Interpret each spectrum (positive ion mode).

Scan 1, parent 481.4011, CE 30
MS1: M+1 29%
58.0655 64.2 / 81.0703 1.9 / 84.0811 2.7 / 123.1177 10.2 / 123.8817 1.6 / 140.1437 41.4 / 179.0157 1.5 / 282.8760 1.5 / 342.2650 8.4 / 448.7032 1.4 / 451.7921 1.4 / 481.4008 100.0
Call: Level 2: Bis(2,2,6,6-tetramethyl-4-piperidyl)sebacate | C28H52N2O4 | [M+H]+ | CC1(C)CC(OC(=O)CCCCCCCCC(=O)OC2CC(C)(C)NC(C)(C)C2)CC(C)(C)N1. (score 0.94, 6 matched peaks). Retention 6.0 min.
Peak formulas, by exact mass: 58.0655 C3H8N+; 81.0703 C6H9+; 84.0811 C5H10N+ tetrahydropyridinium (piperidine type); 123.1177 C9H15+; 140.1437 C9H18N+ (*C1CC(C)(C)NC(C)(C)C1); 342.2650 C19H36NO4+ (*OC(=O)CCCCCCCCC(=O)OC1CC(C)(C)NC(C)(C)C1); 481.4008 precursor

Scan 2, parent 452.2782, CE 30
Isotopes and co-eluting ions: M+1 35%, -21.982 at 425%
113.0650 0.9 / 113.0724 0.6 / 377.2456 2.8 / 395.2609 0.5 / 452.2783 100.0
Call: Composition C26H39NNaO4+; not identified further. Another ion of the same compound would help confirm this. Confidence 0.98. Retention 6.1 min.
Peak formulas, by exact mass: 377.2456 C24H34NaO2+ loss of C2H5NO2; 452.2783 precursor

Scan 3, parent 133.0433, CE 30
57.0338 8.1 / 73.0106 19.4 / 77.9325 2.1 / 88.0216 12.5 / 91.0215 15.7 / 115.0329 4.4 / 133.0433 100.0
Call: Ion C4H9N2OS+, likely [M+H]+ of C4H8N2OS; structure open. Confidence 0.73. Retention 6.2 min.
Structure candidates for C4H8N2OS [M+H]+, most likely first: 2-oxopropyl carbamimidothioate, CC(=O)CSC(=N)N: 0.12; (2-amino-4,5-dihydro-1,3-thiazol-4-yl)methanol, NC1=NC(CO)CS1: 0.04; CC1SC(N)=NC1O (in silico): 0.03; something else: 0.81
Peak formulas, by exact mass: 57.0338 C3H5O+ loss of CH4N2S; 73.0106 C3H5S+ loss of CH4N2O; 88.0216 C3H6NS+ loss of CH3NO; 91.0215 C3H7OS+ loss of CH2N2; 115.0329 C4H7N2S+ loss of H2O; 133.0433 precursor

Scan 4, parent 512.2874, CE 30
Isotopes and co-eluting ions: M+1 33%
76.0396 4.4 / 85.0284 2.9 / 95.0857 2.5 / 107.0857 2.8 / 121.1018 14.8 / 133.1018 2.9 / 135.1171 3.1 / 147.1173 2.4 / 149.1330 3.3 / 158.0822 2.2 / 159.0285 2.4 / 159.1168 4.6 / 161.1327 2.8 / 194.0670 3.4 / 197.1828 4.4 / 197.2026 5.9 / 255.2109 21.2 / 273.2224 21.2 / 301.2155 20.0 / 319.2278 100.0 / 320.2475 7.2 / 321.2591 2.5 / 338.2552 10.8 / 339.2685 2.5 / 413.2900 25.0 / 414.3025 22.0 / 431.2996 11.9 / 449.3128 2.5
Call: Ion C26H42NO9+, likely [M+NH4]+ of C26H38O9; structure open. Confidence 0.93. Retention 6.2 min.
Peak formulas, by exact mass: 121.1018 C9H13+; 159.1168 C12H15+; 255.2109 C19H27+; 273.2224 C19H29O+; 319.2278 C20H31O3+; 338.2552 C16H36NO6+; 413.2900 C23H41O6+ loss of C3HNO3

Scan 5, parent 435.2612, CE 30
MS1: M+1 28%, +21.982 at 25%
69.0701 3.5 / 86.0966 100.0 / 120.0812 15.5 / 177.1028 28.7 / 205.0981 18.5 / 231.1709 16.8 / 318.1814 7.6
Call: Ion C22H35N4O5+, likely [M+H]+ of C22H34N4O5; structure open. Class: Polypeptides. Confidence 1.00. Retention 6.2 min.
Peak formulas, by exact mass: 86.0966 C5H12N+; 120.0812 C8H10N+; 177.1028 C10H13N2O+; 205.0981 C11H13N2O2+; 231.1709 C11H23N2O3+; 318.1814 C17H24N3O3+

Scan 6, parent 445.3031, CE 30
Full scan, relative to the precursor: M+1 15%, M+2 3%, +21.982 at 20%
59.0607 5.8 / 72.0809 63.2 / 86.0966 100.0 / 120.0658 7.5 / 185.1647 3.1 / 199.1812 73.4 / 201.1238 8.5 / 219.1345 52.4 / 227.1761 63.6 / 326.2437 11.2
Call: Ion C21H41N4O6+, likely [M+H]+ of C21H40N4O6; structure open. Class: Polypeptides. Confidence 0.97. Retention 6.2 min.
Peak formulas, by exact mass: 59.0607 C2H7N2+; 72.0809 C4H10N+; 86.0966 C5H12N+; 120.0658 C4H10NO3+; 199.1812 C11H23N2O+; 201.1238 C9H17N2O3+; 219.1345 C9H19N2O4+; 227.1761 C12H23N2O2+; 326.2437 C17H32N3O3+

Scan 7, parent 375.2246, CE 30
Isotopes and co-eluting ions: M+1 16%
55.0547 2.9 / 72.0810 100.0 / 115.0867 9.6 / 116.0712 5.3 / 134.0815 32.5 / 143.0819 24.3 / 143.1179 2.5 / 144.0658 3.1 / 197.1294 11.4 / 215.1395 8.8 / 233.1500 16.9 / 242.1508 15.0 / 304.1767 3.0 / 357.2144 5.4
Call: Ion C16H31N4O6+, likely [M+H]+ of C16H30N4O6; structure open. Confidence 0.98. Retention 6.4 min.
Peak formulas, by exact mass: 72.0810 C4H10N+; 115.0867 C5H11N2O+; 116.0712 C5H10NO2+; 134.0815 C5H12NO3+; 143.0819 C6H11N2O2+; 197.1294 C10H17N2O2+; 215.1395 C10H19N2O3+; 233.1500 C10H21N2O4+; 242.1508 C11H20N3O3+; 357.2144 C16H29N4O5+ loss of H2O

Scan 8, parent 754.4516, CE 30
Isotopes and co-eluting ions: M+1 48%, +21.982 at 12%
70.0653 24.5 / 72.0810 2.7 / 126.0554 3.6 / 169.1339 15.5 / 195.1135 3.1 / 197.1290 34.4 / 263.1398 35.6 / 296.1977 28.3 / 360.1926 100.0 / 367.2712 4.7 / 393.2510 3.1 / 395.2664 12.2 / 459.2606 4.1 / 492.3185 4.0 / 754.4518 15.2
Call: Ion C39H60N7O8+, likely [M+H]+ of C39H59N7O8; structure open. Class: Polypeptides. Confidence 0.98. Retention 6.5 min.
Structure candidates for C39H59N7O8 [M+H]+, most likely first: CC(C)C(NC(=O)C1CCCN1)C(=O)NC(C(=O)NC(C(=O)N1CCCC1C(=O)N1CCCC1C(=O)NC(Cc1ccccc1)C(=O)O)C(C)C)C(C)C (in silico): 0.08; CC(C)C(N)C(=O)N1CCCC1C(=O)NC(C(=O)NC(C(=O)N1CCCC1C(=O)N1CCCC1C(=O)NC(Cc1ccccc1)C(=O)O)C(C)C)C(C)C (in silico): 0.04; something else: 0.88
Peak formulas, by exact mass: 70.0653 C4H8N+; 169.1339 C9H17N2O+; 197.1290 C10H17N2O2+; 263.1398 C14H19N2O3+; 296.1977 C15H26N3O3+; 360.1926 C19H26N3O4+; 367.2712 C19H35N4O3+; 395.2664 C20H35N4O4+; 459.2606 C24H35N4O5+; 754.4518 precursor

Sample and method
Species: Homo sapiens
MS platform: Thermo Q Exactive Plus Orbitrap
Study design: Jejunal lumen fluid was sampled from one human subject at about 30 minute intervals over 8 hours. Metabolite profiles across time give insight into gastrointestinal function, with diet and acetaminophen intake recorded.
Method: HILIC, positive mode
Time: time point 18
Material: jejunum lumen supernatant
Sample: factor: Time point 18
Project: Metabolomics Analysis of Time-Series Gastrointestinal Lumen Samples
